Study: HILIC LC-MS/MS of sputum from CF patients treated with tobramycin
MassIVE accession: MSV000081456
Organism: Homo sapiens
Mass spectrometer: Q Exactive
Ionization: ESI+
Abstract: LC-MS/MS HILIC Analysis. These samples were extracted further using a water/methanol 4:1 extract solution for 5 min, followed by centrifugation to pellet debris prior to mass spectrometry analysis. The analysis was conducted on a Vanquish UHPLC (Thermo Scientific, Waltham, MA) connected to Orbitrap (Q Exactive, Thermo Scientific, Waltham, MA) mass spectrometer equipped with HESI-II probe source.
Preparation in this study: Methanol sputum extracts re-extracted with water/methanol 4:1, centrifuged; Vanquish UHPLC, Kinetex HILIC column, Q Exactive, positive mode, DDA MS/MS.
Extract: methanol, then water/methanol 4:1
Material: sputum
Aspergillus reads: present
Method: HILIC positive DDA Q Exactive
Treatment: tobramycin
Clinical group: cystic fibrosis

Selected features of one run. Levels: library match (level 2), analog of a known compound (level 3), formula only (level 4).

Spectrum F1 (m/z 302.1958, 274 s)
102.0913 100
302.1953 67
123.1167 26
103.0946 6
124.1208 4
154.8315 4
Ion C15H28NO5+, likely [M+H]+ of C15H27NO5; structure open.
Assigned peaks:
  m/z 302.1953 C15H28NO5+ (precursor)
  m/z 123.1167 C9H15+
  m/z 102.0913 C5H12NO+
Possible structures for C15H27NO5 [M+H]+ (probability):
  CC1(C)CC(OC(=O)CCC(=O)O)CC(C)(C)N1CCO, p=0.49
  CCON1C(C)(C)CC(OC(=O)CCC(=O)O)CC1(C)C, p=0.10
  CC(O)N1C(C)(C)CC(OC(=O)CCC(=O)O)CC1(C)C, p=0.05
  other, p=0.36

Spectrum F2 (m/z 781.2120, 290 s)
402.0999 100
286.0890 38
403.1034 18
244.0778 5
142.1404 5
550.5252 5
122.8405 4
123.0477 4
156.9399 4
The ion is C28H42N2NaO22+.
Assigned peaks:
  m/z 402.0999 C14H21NNaO11+
  m/z 286.0890 C10H17NNaO7+

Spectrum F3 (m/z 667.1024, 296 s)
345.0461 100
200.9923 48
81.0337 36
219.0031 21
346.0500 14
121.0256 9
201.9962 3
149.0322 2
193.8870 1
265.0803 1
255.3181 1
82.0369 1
The ion is C20H30N4NaO16P2+.
Assigned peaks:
  m/z 200.9923 C5H7NaO5P+
  m/z 121.0256 C5H6NaO2+
  m/z 81.0337 C5H5O+

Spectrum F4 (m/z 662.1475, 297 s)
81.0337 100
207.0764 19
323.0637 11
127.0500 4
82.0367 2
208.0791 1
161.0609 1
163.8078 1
The ion is C20H34N5O16P2+. Another ion of the same compound would help confirm this.
Assigned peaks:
  m/z 323.0637 C10H16N2O8P+
  m/z 81.0337 C5H5O+

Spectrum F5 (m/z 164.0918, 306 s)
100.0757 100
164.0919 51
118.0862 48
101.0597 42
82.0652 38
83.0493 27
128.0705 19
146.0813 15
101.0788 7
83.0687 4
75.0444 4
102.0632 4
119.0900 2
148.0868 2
Ion C6H14NO4+, likely [M+H]+ of C6H13NO4; structure open.
Assigned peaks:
  m/z 164.0919 C6H14NO4+ (precursor)
  m/z 146.0813 C6H12NO3+ loss of H2O
  m/z 128.0705 C6H10NO2+ loss of 2 H2O
  m/z 118.0862 C5H12NO2+ loss of CH2O2
  m/z 101.0597 C5H9O2+ loss of CH5NO2
  m/z 100.0757 C5H10NO+ loss of CH2O2 + H2O
  m/z 83.0493 C5H7O+ loss of CH7NO3
  m/z 82.0652 C5H8N+ loss of CH6O4

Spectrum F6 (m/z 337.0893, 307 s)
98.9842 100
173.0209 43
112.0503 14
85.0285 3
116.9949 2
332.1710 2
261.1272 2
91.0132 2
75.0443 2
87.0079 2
Ion C9H22O11P+, likely [M+H]+ of C9H21O11P; structure open.
Assigned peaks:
  m/z 173.0209 C3H10O6P+
  m/z 98.9842 H4O4P+
Possible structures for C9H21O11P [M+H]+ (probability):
  O=P(O)(OCC(O)CO)OCC(O)C(O)C(O)C(O)CO (in silico), p=0.17
  other, p=0.83

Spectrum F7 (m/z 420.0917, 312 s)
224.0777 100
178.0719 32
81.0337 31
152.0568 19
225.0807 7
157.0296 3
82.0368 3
Ion C13H19N5O9P+, likely [M+H]+ of C13H18N5O9P; structure open.
Assigned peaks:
  m/z 224.0777 C8H10N5O3+
  m/z 152.0568 C5H6N5O+
  m/z 81.0337 C5H5O+
Possible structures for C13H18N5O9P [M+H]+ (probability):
  CC(Nc1nc2c(ncn2C2CC(O)C(COP(=O)(O)O)O2)c(=O)[nH]1)C(=O)O (in silico), p=0.14
  CC(O)C(=O)Nc1nc(O)c2ncn(C3CC(O)C(COP(=O)(O)O)O3)c2n1 (in silico), p=0.04
  other, p=0.82

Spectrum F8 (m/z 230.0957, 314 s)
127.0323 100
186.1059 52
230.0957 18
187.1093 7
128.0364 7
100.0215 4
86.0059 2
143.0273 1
Putatively Ergothioneine (C9H15N3O2S, [M+H]+): C[N+](C)(C)C(Cc1c[nH]c(=S)[nH]1)C(=O)[O-].
Assigned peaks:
  m/z 230.0957 C9H16N3O2S+ (precursor)
  m/z 186.1059 C8H16N3S+ loss of CO2
  m/z 143.0273 C5H7N2OS+ loss of C4H9NO
  m/z 127.0323 C5H7N2S+
  m/z 100.0215 C4H6NS+
  m/z 86.0059 C3H4NS+

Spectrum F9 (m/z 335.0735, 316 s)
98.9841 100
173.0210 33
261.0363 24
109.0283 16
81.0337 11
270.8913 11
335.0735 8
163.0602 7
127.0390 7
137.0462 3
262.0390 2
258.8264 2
Ion C9H20O11P+, likely [M+H]+ of C9H19O11P; structure open. Class: Glycerophospholipids.
Assigned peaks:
  m/z 335.0735 C9H20O11P+ (precursor)
  m/z 261.0363 C6H14O9P+ loss of C3H6O2
  m/z 173.0210 C3H10O6P+
  m/z 163.0602 C6H11O5+
  m/z 127.0390 C6H7O3+
  m/z 109.0283 C6H5O2+
  m/z 98.9841 H4O4P+
  m/z 81.0337 C5H5O+
Possible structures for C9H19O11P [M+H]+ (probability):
  Glycerylphosphoinositol, O=P(O)(OCC(O)CO)OC1C(O)C(O)C(O)C(O)C1O, p=0.39
  O=P(O)(OCC(O)CO)OC1OC(CO)C(O)C(O)C1O, p=0.04
  O=P(O)(OC(CO)CO)OC1C(O)C(O)C(O)C(O)C1O (in silico), p=0.03
  other, p=0.54

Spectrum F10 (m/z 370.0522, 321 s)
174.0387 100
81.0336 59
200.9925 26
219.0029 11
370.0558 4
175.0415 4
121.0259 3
Level 2: 2'-Deoxyguanosine 5'-monophosphate | C10H14N5O7P | [M+Na]+ | N=c1nc(O)c2ncn(C3CC(O)C(COP(=O)(O)O)O3)c2[nH]1.
Assigned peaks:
  m/z 370.0558 C10H14N5NaO7P+ (precursor)
  m/z 200.9925 C5H7NaO5P+
  m/z 121.0259 C5H6NaO2+
  m/z 81.0336 C5H5O+

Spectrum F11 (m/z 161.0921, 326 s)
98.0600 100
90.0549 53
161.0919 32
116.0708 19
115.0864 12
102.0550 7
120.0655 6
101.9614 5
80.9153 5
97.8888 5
Ion C6H13N2O3+, likely [M+H]+ of C6H12N2O3; structure open.
Assigned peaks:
  m/z 161.0919 C6H13N2O3+ (precursor)
  m/z 120.0655 C4H10NO3+ loss of C2H3N
  m/z 116.0708 C5H10NO2+ loss of CH3NO
  m/z 115.0864 C5H11N2O+ loss of CH2O2
  m/z 102.0550 C4H8NO2+ loss of C2H5NO
  m/z 98.0600 C5H8NO+ loss of CH5NO2
  m/z 90.0549 C3H8NO2+ loss of C3H5NO
Possible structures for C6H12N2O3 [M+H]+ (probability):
  beta-Ala-Ala, CC(NC(=O)CCN)C(=O)O, p=0.13
  alanyl-L-alanine, CC(N)C(=O)NC(C)C(=O)O, p=0.09
  other, p=0.78

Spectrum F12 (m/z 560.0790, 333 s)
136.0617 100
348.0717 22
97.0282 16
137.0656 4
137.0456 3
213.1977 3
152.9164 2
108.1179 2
Adenosine 5'-diphosphoribose, Nc1ncnc2c1ncn2C1OC(COP(=O)(O)OP(=O)(O)OCC(O)C(O)C(O)C=O)C(O)C1O or a close isomer (C15H23N5O14P2, [M+H]+).
Assigned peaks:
  m/z 136.0617 C5H6N5+
  m/z 97.0282 C5H5O2+
Possible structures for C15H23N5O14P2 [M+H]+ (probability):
  Adenosine 5'-diphosphoribose, Nc1ncnc2c1ncn2C1OC(COP(=O)(O)OP(=O)(O)OCC2OC(O)C(O)C2O)C(O)C1O, p=0.13
  other, p=0.87

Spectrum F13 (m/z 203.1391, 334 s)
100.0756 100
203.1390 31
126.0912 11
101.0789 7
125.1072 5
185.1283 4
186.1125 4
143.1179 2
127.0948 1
The ion is C9H19N2O3+.
Assigned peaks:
  m/z 203.1390 C9H19N2O3+ (precursor)
  m/z 185.1283 C9H17N2O2+ loss of H2O
  m/z 126.0912 C7H12NO+ loss of C2H7NO2
  m/z 125.1072 C7H13N2+ loss of C2H6O3
  m/z 100.0756 C5H10NO+

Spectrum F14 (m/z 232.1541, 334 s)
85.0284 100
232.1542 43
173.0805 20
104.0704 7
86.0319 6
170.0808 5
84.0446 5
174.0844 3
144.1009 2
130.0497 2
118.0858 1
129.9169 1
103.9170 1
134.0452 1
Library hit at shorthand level: CAR 4:0 | C11H21NO4 | [M+H]+.
Assigned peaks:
  m/z 232.1542 C11H22NO4+ (precursor)
  m/z 173.0805 C8H13O4+ loss of C3H9N
  m/z 144.1009 C7H14NO2+ loss of C4H8O2
  m/z 85.0284 C4H5O2+

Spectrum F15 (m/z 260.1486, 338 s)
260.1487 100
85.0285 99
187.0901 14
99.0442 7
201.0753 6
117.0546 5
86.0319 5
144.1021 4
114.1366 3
Fragments are those of a acylcarnitine. Mass fits CAR 5:1;O, C12H21NO5, as [M+H]+. The places of the oxygens and of any double bond are not determined.
Assigned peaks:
  m/z 260.1487 C12H22NO5+ (precursor)
  m/z 201.0753 C9H13O5+ loss of C3H9N
  m/z 144.1021 C7H14NO2+
  m/z 117.0546 C5H9O3+
  m/z 99.0442 C5H7O2+
  m/z 85.0285 C4H5O2+

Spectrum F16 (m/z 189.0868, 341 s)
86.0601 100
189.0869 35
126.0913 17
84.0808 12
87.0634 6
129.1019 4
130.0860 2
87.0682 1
Ion C7H13N2O4+, likely [M+H]+ of C7H12N2O4; structure open.
Assigned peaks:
  m/z 189.0869 C7H13N2O4+ (precursor)
  m/z 86.0601 C4H8NO+
  m/z 84.0808 C5H10N+
Possible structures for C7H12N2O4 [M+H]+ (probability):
  O=C(O)CNC(=O)C1CC(O)CN1, p=0.45
  other, p=0.55

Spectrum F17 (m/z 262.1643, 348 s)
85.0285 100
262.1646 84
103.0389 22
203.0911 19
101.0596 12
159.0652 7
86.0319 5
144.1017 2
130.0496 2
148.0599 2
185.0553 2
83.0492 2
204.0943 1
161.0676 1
[M+H]+ of CAR 5:0;O, C12H23NO5 (rule-based lipid annotation).
Assigned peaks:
  m/z 262.1646 C12H24NO5+ (precursor)
  m/z 203.0911 C9H15O5+ loss of C3H9N
  m/z 159.0652 C7H11O4+
  m/z 103.0389 C4H7O3+
  m/z 101.0596 C5H9O2+
  m/z 85.0285 C4H5O2+

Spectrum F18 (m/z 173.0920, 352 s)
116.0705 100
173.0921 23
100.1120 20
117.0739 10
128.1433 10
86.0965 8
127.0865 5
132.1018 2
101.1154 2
Glycyl-L-proline, NCC(=O)N1CCCC1C(=O)O or a close isomer (C7H12N2O3, [M+H]+).
Assigned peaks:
  m/z 173.0921 C7H13N2O3+ (precursor)
  m/z 127.0865 C6H11N2O+ loss of CH2O2
  m/z 116.0705 C5H10NO2+ loss of C2H3NO
  m/z 86.0965 C5H12N+ loss of C2HNO3
Possible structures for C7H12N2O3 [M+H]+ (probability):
  Glycyl-L-proline, NCC(=O)N1CCCC1C(=O)O, p=0.92
  other, p=0.08

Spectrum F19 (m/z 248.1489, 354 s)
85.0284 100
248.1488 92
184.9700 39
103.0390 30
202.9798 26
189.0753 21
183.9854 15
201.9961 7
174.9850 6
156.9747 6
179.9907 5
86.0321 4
The ion is C11H22NO5+.
Assigned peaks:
  m/z 248.1488 C11H22NO5+ (precursor)
  m/z 189.0753 C8H13O5+ loss of C3H9N
  m/z 103.0390 C4H7O3+
  m/z 85.0284 C4H5O2+

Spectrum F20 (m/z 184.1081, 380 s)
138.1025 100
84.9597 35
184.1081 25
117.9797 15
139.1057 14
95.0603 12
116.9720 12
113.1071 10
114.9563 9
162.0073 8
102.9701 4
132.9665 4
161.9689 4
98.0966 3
Ion C8H14N3O2+, likely [M+H]+ of C8H13N3O2; structure open.
Assigned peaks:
  m/z 184.1081 C8H14N3O2+ (precursor)
  m/z 138.1025 C7H12N3+ loss of CH2O2
  m/z 113.1071 C6H13N2+ loss of C2HNO2
  m/z 95.0603 C5H7N2+ loss of C3H7NO2
Possible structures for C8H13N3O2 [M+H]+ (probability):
  2-[2-(1H-imidazol-5-yl)ethylamino]propanoic acid, CC(NCCc1cnc[nH]1)C(=O)O, p=0.25
  2-(dimethylamino)-3-(1H-imidazol-5-yl)propanoic acid, CN(C)C(Cc1cnc[nH]1)C(=O)O, p=0.07
  other, p=0.68

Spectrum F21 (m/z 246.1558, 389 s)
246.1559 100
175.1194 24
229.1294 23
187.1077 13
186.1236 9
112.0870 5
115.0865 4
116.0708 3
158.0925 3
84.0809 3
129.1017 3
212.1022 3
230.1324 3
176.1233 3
Ion C9H20N5O3+, likely [M+H]+ of C9H19N5O3; structure open.
Assigned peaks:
  m/z 246.1559 C9H20N5O3+ (precursor)
  m/z 229.1294 C9H17N4O3+ loss of NH3
  m/z 187.1077 C8H15N2O3+ loss of CH5N3
  m/z 186.1236 C8H16N3O2+ loss of CH4N2O
  m/z 175.1194 C6H15N4O2+ loss of C3H5NO
  m/z 158.0925 C6H12N3O2+ loss of C3H8N2O
  m/z 129.1017 C6H13N2O+
  m/z 116.0708 C5H10NO2+
  m/z 115.0865 C5H11N2O+
  m/z 112.0870 C5H10N3+
  m/z 84.0809 C5H10N+
Possible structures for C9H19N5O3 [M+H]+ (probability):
  alanylarginine, CC(N)C(=O)NC(CCCN=C(N)N)C(=O)O, p=0.40
  Arginylalanine, CC(NC(=O)C(N)CCCNC(=N)N)C(=O)O, p=0.03
  other, p=0.57

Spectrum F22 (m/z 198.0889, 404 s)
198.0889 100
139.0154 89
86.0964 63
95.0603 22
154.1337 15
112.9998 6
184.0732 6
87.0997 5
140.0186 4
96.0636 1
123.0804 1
The ion is C6H17NO4P+.
Assigned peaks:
  m/z 198.0889 C6H17NO4P+ (precursor)
  m/z 184.0732 C5H15NO4P+ loss of CH2
  m/z 139.0154 C3H8O4P+ loss of C3H9N
  m/z 112.9998 CH6O4P+ loss of C5H11N
  m/z 86.0964 C5H12N+
Possible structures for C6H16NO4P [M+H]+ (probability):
  2-[hydroxy(methoxy)phosphoryl]oxyethyl-trimethylazanium, COP(=O)([O-])OCC[N+](C)(C)C, p=0.17
  other, p=0.83

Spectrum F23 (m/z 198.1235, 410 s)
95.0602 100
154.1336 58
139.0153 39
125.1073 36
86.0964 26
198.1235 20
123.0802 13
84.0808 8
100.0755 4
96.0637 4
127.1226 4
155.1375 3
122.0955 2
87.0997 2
The ion is C9H16N3O2+.
Assigned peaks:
  m/z 198.1235 C9H16N3O2+ (precursor)
  m/z 154.1336 C8H16N3+ loss of CO2
  m/z 125.1073 C7H13N2+ loss of C2H3NO2
  m/z 123.0802 C8H11O+ loss of CH5N3O
  m/z 100.0755 C5H10NO+ loss of C4H6N2O
  m/z 95.0602 C5H7N2+
  m/z 86.0964 C5H12N+
  m/z 84.0808 C5H10N+
Possible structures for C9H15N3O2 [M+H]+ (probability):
  Hercynine, C[N+](C)(C)C(Cc1cnc[nH]1)C(=O)[O-], p=0.38
  other, p=0.62

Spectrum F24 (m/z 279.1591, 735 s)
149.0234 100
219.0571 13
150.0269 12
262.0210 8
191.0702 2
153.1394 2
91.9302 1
Ion C16H23O4+, likely [M+H]+ of C16H22O4; structure open.
Assigned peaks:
  m/z 149.0234 C8H5O3+
Possible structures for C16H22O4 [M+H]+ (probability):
  Dibutyl phthalate, CCCCOC(=O)c1ccccc1C(=O)OCCCC, p=0.30
  Diisobutyl phthalate, CC(C)COC(=O)c1ccccc1C(=O)OCC(C)C, p=0.10
  Octyl hydrogen phthalate, CCCCCCCCOC(=O)c1ccccc1C(=O)O, p=0.06
  other, p=0.54

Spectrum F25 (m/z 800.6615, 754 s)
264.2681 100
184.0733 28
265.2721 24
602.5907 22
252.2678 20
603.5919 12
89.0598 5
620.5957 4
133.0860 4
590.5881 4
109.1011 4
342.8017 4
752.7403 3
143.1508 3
Ion C46H90NO9+, likely [M+H]+ of C46H89NO9; structure open.
Assigned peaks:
  m/z 620.5957 C40H78NO3+
  m/z 264.2681 C18H34N+
  m/z 252.2678 C17H34N+
  m/z 184.0733 C9H12O4+•
